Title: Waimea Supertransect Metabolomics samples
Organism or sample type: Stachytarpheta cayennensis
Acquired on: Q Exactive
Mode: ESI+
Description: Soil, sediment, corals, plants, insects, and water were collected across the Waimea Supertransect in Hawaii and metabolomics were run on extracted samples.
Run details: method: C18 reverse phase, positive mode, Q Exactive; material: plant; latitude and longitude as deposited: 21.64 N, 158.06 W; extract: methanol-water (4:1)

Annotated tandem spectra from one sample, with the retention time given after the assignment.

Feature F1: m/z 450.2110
339.1232	3
210.0892	1
209.0807	100	C11H13O4+
205.0860	7	C12H13O3+
191.0707	3
187.0750	2
181.0858	25	C10H13O3+
180.0771	2
179.0703	7	C10H11O3+
177.0545	26	C10H9O3+
167.0700	6	C9H11O3+
161.0598	4
153.0910	12	C9H13O2+
151.0754	10	C9H11O2+
149.0596	31	C9H9O2+
147.0443	6	C9H7O2+
145.0289	2
139.0752	1
137.0597	3
125.0599	6	C7H9O2+
121.0648	10	C8H9O+
119.0494	6	C8H7O+
106.0416	6
93.0704	1
93.0338	9	C6H5O+
91.0548	4	C7H7+
89.0607	1
75.0447	1
Feature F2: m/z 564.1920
514.5800	1
367.1024	7	C16H14F3N4O3+
349.0943	2
310.3626	2
199.0964	21	C10H15O4+
181.0858	62	C10H13O3+
169.0129	12	C7H5O5+
163.0752	100	C10H11O2+
153.0900	2
141.0187	2
135.0804	13	C9H11O+
123.0080	2
107.0859	9
93.0705	2
85.0289	2
75.0809	1
Feature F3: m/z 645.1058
633.0358	3
601.5015	2
469.0737	32	C21H18NaO11+
375.0526	11
342.0679	2
293.0417	100	C15H10NaO5+
199.0210	11	C6H8NaO6+
181.0104	5	C6H6NaO5+
119.0106	4
Feature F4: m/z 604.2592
231.1745	3
221.1900	6	C15H25O+
203.1793	100	C15H23+
189.1642	5	C14H21+
175.1481	14	C13H19+
175.0238	5	C6H7O6+
163.1481	20	C12H19+
161.1322	27	C12H17+
159.1174	3
151.1116	3
149.1322	2
147.1168	61	C11H15+
147.0286	4
145.1012	2
135.1168	31	C10H15+
133.1013	30	C10H13+
123.1172	15	C9H15+
121.1013	25	C9H13+
119.0857	38	C9H11+
109.1015	48	C8H13+
107.0859	63	C8H11+
105.0702	39	C8H9+
95.0860	57	C7H11+
93.0703	32	C7H9+
91.0548	9	C7H7+
83.0859	3
81.0705	41	C6H9+
79.0548	9	C6H7+
Feature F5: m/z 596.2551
389.0717	2
285.0591	1
273.0607	2
267.0505	2
261.0602	2
249.0607	3
231.0499	10	C9H11O7+
213.0387	2
189.0390	4	C7H9O6+
169.0499	2
159.0285	6	C6H7O5+
147.0290	2
145.0497	9	C6H9O4+
141.0181	10	C6H5O4+
137.1325	35	C10H17+
129.0181	1
127.0390	25	C6H7O3+
109.0288	9	C6H5O2+
105.0185	20	C3H5O4+
103.0392	1
99.0445	2
97.0288	9	C5H5O2+
95.0859	15	C7H11+
87.0082	7	C3H3O3+
85.0289	46	C4H5O2+
81.0704	100	C6H9+
81.0341	3
79.0547	4	C6H7+
Feature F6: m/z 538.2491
310.3819	1
238.1814	1
167.1065	6	C10H15O2+
149.0959	8	C10H13O+
147.0651	2
129.0545	4
121.1013	100	C9H13+
119.0858	1
107.0857	11	C8H11+
105.0703	1
95.0499	1
93.0703	27	C7H9+
91.0547	2
79.0547	6	C6H7+
Feature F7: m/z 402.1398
367.1020	2
349.0914	2
199.0967	14	C10H15O4+
199.0598	4	C9H11O5+
181.0858	45	C10H13O3+
169.0130	16	C7H5O5+
163.0753	100	C10H11O2+
155.0704	3
153.0916	2
143.0336	7	C6H7O4+
141.0182	6	C6H5O4+
140.0470	2
135.0805	13	C9H11O+
130.1351	1
125.0234	3
123.0079	3
117.0700	2
113.0238	6	C5H5O3+
107.0859	11	C8H11+
100.9304	1
97.0289	5	C5H5O2+
95.0502	1
81.0705	2
79.0549	2
Feature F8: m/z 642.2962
452.3606	4
310.3159	5
303.8664	3
290.8661	4
221.1891	4
203.1792	100	C15H23+
201.1638	4	C15H21+
175.1481	7	C13H19+
163.1481	10	C12H19+
161.1323	19	C12H17+
149.1325	3
147.1168	51	C11H15+
139.9906	3
135.1171	12	C10H15+
133.1011	22	C10H13+
125.0963	6	C8H13O+
123.1170	13	C9H15+
121.1013	18	C9H13+
119.0858	27	C9H11+
119.0343	5	C4H7O4+
109.1014	56	C8H13+
107.0857	45	C8H11+
105.0701	29	C8H9+
95.0859	54	C7H11+
93.0704	17	C7H9+
91.0547	7	C7H7+
81.0704	38	C6H9+
79.0546	8	C6H7+
Feature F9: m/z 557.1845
557.1844	42	precursor
467.1872	1
459.1352	1
441.1237	1
429.1363	3
395.1310	100	C17H24NaO9+
383.1197	16	C14H23O12+
377.1205	6	C17H22NaO8+
365.1022	2
315.0916	2
305.1357	26	C15H22NaO5+
305.0845	1
297.0810	3
281.0868	2
275.0603	3
263.0597	1
257.0870	3
245.0506	1
239.0765	4
221.0785	43	C10H14NaO4+
215.0527	5	C7H12NaO6+
209.0804	1
203.0679	1
189.0603	1
169.0464	1
135.0418	3
Feature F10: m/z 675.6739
470.2086	4
338.3415	100	C22H44NO+
321.3142	22
303.3040	16
195.2373	4
170.9065	5
163.1494	5	C12H19+
149.1328	10	C11H17+
135.1171	13	C10H15+
128.1075	5	C7H14NO+
125.1327	6	C9H17+
121.1014	9	C9H13+
114.0918	7	C6H12NO+
111.1171	11	C8H15+
111.0811	5	C7H11O+
109.1016	6	C8H13+
97.1017	18	C7H13+
97.0651	6	C6H9O+
95.0858	16	C7H11+
93.0702	7	C7H9+
83.0861	18	C6H11+
81.0704	17	C6H9+
Feature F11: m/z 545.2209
545.2196	100	precursor
455.2253	16	C21H36NaO9+ loss of C2H2O4
383.1659	11
371.1671	93	C16H28NaO8+
357.6906	2
353.1579	10	C16H26NaO7+
264.1226	2
215.0527	5	C7H12NaO6+
209.1149	4	C10H18NaO3+
123.1169	3
85.9139	2

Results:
F1 (450.2110): Likely formula C23H28O8 ([M+NH4]+, ion C23H32NO8+). Estimated probability 0.96. RT 0.6 min.
F2 (564.1920): Ion C23H25F3N9O5+; neutral C23H24F3N9O5, RDBE 15; structure open. RT 3.3 min.
F3 (645.1058): Likely formula C27H26O17 ([M+Na]+, ion C27H26NaO17+). RT 3.2 min.
Ranked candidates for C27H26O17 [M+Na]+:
Clerodendrin, O=C(O)C1OC(OC2C(Oc3cc(O)c4c(=O)cc(-c5ccc(O)cc5)oc4c3)OC(C(=O)O)C(O)C2O)C(O)C(O)C1O 12%
something else 88%
F4 (604.2592): Likely formula C27H38O14 ([M+NH4]+, ion C27H42NO14+). Estimated probability 0.78. RT 1.2 min.
F5 (596.2551): Likely formula C25H38O15 ([M+NH4]+, ion C25H42NO15+). RT 3.8 min.
F6 (538.2491): Likely formula C23H36O13 ([M+NH4]+, ion C23H40NO13+). RT 3.5 min.
F7 (402.1398): Likely formula C17H20O10 ([M+NH4]+, ion C17H24NO10+). Estimated probability 0.98. RT 3.9 min.
F8 (642.2962): Likely formula C27H44O16 ([M+NH4]+, ion C27H48NO16+). RT 3.7 min.
F9 (557.1845): Likely formula C23H34O14 ([M+Na]+, ion C23H34NaO14+). Likely class: Prenol lipids. RT 1.1 min.
F10 (675.6739): Composition C44H87N2O2+; not identified further. Likely class: Fatty Acyls. Estimated probability 0.99. RT 10.5 min.
F11 (545.2209): Likely formula C23H38O13 ([M+Na]+, ion C23H38NaO13+). Estimated probability 0.92. RT 3.7 min.
